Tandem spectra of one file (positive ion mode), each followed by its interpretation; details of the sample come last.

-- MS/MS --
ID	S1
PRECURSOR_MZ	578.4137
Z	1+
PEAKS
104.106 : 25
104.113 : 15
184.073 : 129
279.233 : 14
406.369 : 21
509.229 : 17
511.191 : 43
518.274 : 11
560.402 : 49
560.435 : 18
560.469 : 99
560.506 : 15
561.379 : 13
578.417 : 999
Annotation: [M+H]+ of LPC 22:1, C30H60NO7P (rule-based lipid annotation). Retention time: 3.5 min.
Fragment ions: m/z 104.106 C5H14NO+; m/z 184.073 C5H15NO4P+; m/z 279.233 C18H31O2+; m/z 406.369 C26H48NO2+ (C4H13O5P lost); m/z 578.417 C30H61NO7P+ precursor

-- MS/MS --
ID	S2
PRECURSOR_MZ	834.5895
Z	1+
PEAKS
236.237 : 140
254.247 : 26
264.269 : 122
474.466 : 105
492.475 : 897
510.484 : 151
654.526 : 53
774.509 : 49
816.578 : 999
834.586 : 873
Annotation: Formula C44H83NO13 ([M+H]+), rings plus double bonds: 4. No structure assigned. Retention time: 5.2 min.
Fragment ions: m/z 236.237 C16H30N+; m/z 264.269 C18H34N+; m/z 474.466 C32H60NO+; m/z 492.475 C32H62NO2+; m/z 654.526 C38H72NO7+ (C6H12O6 lost); m/z 816.578 C44H82NO12+ (H2O lost); m/z 834.586 C44H84NO13+ precursor

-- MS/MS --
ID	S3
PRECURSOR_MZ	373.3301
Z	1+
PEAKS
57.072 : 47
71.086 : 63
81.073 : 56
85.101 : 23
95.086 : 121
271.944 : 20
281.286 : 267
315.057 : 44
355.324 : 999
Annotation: Ion formula C22H45O4+; adduct and structure open. Class: Glycerolipids. Retention time: 4.2 min.
Fragment ions: m/z 71.086 C5H11+; m/z 95.086 C7H11+; m/z 281.286 C19H37O+ (C3H8O3 lost); m/z 355.324 C22H43O3+ (H2O lost)

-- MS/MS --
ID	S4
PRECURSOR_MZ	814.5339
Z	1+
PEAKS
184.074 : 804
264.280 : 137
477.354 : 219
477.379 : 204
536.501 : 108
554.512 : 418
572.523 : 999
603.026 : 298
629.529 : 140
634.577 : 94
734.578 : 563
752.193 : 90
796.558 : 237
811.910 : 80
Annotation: Formula only (level 4): ion C47H77NO8P+; adduct uncertain. Retention time: 4.6 min.
Fragment ions: m/z 184.074 C5H15NO4P+; m/z 536.501 C34H66NO3+; m/z 554.512 C34H68NO4+; m/z 734.578 C47H76NO5+ (HPO3 lost)

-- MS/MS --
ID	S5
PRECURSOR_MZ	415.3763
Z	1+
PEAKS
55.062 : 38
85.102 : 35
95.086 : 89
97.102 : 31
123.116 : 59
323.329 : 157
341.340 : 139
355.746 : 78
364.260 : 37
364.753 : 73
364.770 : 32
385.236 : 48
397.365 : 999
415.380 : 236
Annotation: Ion formula C25H51O4+; adduct and structure open. Retention time: 5.6 min.
Fragment ions: m/z 95.086 C7H11+; m/z 123.116 C9H15+; m/z 323.329 C22H43O+ (C3H8O3 lost); m/z 341.340 C22H45O2+ (C3H6O2 lost); m/z 397.365 C25H49O3+ (H2O lost); m/z 415.380 C25H51O4+ precursor

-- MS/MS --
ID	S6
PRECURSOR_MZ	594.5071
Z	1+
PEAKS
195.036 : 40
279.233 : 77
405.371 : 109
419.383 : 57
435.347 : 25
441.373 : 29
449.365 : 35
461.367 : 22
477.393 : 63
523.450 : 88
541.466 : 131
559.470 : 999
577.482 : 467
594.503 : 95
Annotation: C36H68NO5+; most likely C36H64O5 as [M+NH4]+. No structure assigned. Retention time: 3.3 min.
Fragment ions: m/z 279.233 C18H31O2+; m/z 405.371 C27H49O2+ (C9H19NO3 lost); m/z 477.393 C30H53O4+ (C6H15NO lost); m/z 523.450 C36H59O2+ (H9NO3 lost); m/z 541.466 C36H61O3+ (2 H2O + NH3 lost); m/z 559.470 C36H63O4+ (H2O + NH3 lost); m/z 577.482 C36H65O5+ (NH3 lost); m/z 594.503 C36H68NO5+ precursor

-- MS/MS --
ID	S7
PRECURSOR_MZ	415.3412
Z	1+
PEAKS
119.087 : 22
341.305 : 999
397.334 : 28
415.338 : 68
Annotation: C24H47O5+; most likely C24H46O5 as [M+H]+. No structure assigned. Retention time: 4.4 min.
Fragment ions: m/z 341.305 C21H41O3+ (C3H6O2 lost); m/z 415.338 C24H47O5+ precursor

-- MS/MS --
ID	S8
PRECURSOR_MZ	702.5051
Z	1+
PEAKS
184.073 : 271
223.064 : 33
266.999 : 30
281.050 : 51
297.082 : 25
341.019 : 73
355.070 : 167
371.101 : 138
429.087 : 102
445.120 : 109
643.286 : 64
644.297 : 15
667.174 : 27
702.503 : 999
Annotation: PC 30:2, C38H72NO8P, [M+H]+; phosphatidylcholine by its class-specific fragments. Sum composition; the individual chains are not resolved. Retention time: 5.0 min.
Fragment ions: m/z 184.073 C5H15NO4P+; m/z 702.503 C38H73NO8P+ precursor

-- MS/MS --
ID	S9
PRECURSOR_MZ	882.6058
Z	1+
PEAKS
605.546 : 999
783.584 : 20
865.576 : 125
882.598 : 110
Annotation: PI 36:1, C45H85O13P, [M+NH4]+; phosphatidylinositol by its class-specific fragments. Only the total of carbons and double bonds is known. Retention time: 6.3 min.
Fragment ions: m/z 865.576 C45H86O13P+ (NH3 lost); m/z 882.598 C45H89NO13P+ precursor

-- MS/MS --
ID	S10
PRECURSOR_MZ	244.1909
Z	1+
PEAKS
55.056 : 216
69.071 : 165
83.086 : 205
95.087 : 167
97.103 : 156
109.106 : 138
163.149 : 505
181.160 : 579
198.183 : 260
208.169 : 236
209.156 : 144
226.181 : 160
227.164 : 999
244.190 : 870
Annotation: Ion formula C13H26NO3+; adduct and structure open. Class: Fatty Acyls. Retention time: 3.3 min.
Fragment ions: m/z 69.071 C5H9+ (C8H17NO3 lost); m/z 83.086 C6H11+ (C7H15NO3 lost); m/z 95.087 C7H11+ (C6H15NO3 lost); m/z 163.149 C12H19+ (CH7NO3 lost); m/z 181.160 C12H21O+ (CH5NO2 lost); m/z 208.169 C13H22NO+ (2 H2O lost); m/z 226.181 C13H24NO2+ (H2O lost); m/z 227.164 C13H23O3+ (NH3 lost); m/z 244.190 C13H26NO3+ precursor

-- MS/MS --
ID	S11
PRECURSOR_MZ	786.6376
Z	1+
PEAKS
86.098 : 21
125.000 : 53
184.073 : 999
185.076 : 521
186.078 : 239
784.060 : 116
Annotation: Precursor ion composition C45H89NO7P+; no structure assigned. Retention time: 6.5 min.
Fragment ions: m/z 125.000 C2H6O4P+; m/z 184.073 C5H15NO4P+

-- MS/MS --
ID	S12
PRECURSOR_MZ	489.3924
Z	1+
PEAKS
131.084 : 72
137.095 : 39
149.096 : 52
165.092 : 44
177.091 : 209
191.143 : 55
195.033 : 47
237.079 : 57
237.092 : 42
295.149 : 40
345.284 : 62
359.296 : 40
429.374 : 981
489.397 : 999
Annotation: Ion formula C31H53O4+; adduct and structure open. Retention time: 5.8 min.
Fragment ions: m/z 149.096 C10H13O+; m/z 165.092 C10H13O2+; m/z 177.091 C11H13O2+; m/z 191.143 C13H19O+; m/z 359.296 C24H39O2+ (C7H14O2 lost); m/z 429.374 C29H49O2+ (C2H4O2 lost); m/z 489.397 C31H53O4+ precursor

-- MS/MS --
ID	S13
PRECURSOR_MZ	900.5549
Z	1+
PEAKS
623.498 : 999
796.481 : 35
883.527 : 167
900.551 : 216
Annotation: Lipid: PI 38:6 (C47H79O13P, [M+NH4]+). Retention time: 5.2 min.
Fragment ions: m/z 883.527 C47H80O13P+ (NH3 lost); m/z 900.551 C47H83NO13P+ precursor

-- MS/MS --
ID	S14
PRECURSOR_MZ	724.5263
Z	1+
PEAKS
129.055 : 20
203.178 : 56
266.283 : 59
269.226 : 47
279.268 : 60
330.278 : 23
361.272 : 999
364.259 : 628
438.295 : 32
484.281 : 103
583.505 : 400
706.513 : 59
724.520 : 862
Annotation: C41H74NO7P, seen as [M+H]+: PE O-36:5. Only the total of carbons and double bonds is known. Retention time: 6.7 min.
Fragment ions: m/z 129.055 C6H9O3+; m/z 203.178 C15H23+; m/z 266.283 C18H36N+; m/z 269.226 C20H29+; m/z 279.268 C19H35O+; m/z 330.278 C22H36NO+; m/z 361.272 C23H37O3+; m/z 364.259 C18H39NO4P+; m/z 438.295 C21H45NO6P+; m/z 484.281 C25H43NO6P+; m/z 706.513 C41H73NO6P+ (H2O lost)

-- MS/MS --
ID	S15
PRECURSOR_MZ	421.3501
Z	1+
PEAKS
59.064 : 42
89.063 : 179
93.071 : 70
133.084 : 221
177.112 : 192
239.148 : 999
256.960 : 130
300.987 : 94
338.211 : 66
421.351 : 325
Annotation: Ion formula C23H49O6+; adduct and structure open. This ion alone may not settle the call. Retention time: 2.2 min.
Fragment ions: m/z 93.071 C7H9+; m/z 239.148 C10H23O6+ (C13H26 lost); m/z 421.351 C23H49O6+ precursor

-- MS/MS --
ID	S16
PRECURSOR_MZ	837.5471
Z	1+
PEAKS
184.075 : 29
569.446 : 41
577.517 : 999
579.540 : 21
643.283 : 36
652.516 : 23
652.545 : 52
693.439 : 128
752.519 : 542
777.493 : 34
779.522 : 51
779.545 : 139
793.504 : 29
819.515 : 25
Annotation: C43H82O13P+; most likely C43H81O13P as [M+H]+. No structure assigned. Class: Glycerophospholipids. Retention time: 5.7 min.
Fragment ions: m/z 569.446 C33H61O7+; m/z 577.517 C37H69O4+; m/z 779.545 C41H80O11P+ (C2H2O2 lost)

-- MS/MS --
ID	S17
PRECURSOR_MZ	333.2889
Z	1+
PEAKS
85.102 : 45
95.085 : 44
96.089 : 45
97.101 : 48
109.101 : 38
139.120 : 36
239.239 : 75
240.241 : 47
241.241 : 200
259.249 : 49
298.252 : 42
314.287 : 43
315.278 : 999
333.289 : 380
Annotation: Best formula C21H36N2O as [M+H]+; not identified further. Retention time: 2.8 min.
Fragment ions: m/z 85.102 C6H13+; m/z 95.085 C7H11+; m/z 97.101 C7H13+; m/z 239.239 C16H31O+ (C5H6N2 lost); m/z 298.252 C21H32N+ (H2O + NH3 lost); m/z 315.278 C21H35N2+ (H2O lost); m/z 333.289 C21H37N2O+ precursor

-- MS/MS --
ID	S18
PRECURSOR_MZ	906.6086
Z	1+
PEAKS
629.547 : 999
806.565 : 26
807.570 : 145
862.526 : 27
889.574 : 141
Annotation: Fragments are those of a phosphatidylinositol. Mass fits PI 38:3, C47H85O13P, as [M+NH4]+. Retention time: 6.2 min.
Fragment ions: m/z 889.574 C47H86O13P+ (NH3 lost)

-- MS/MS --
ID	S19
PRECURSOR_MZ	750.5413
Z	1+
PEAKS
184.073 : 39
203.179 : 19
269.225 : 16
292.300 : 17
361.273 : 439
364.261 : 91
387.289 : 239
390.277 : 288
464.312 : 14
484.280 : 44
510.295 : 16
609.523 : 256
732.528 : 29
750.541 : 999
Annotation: Ion formula C43H77NO7P+; adduct and structure open. Retention time: 6.9 min.
Fragment ions: m/z 184.073 C5H15NO4P+; m/z 203.179 C15H23+; m/z 361.273 C23H37O3+; m/z 364.261 C18H39NO4P+; m/z 387.289 C25H39O3+; m/z 484.280 C25H43NO6P+; m/z 732.528 C43H75NO6P+ (H2O lost); m/z 750.541 C43H77NO7P+ precursor

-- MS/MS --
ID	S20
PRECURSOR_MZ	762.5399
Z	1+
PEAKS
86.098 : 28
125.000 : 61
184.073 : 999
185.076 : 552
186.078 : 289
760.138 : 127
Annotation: ether phosphatidylcholine; PC O-36:7; C44H76NO7P; [M+H]+. Retention time: 6.8 min.
Fragment ions: m/z 125.000 C2H6O4P+; m/z 184.073 C5H15NO4P+

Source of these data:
Sample origin: Homo sapiens
Clinical group: bipolar disorder (type I)
Material: fasted plasma
Method: positive mode QTOF
Study: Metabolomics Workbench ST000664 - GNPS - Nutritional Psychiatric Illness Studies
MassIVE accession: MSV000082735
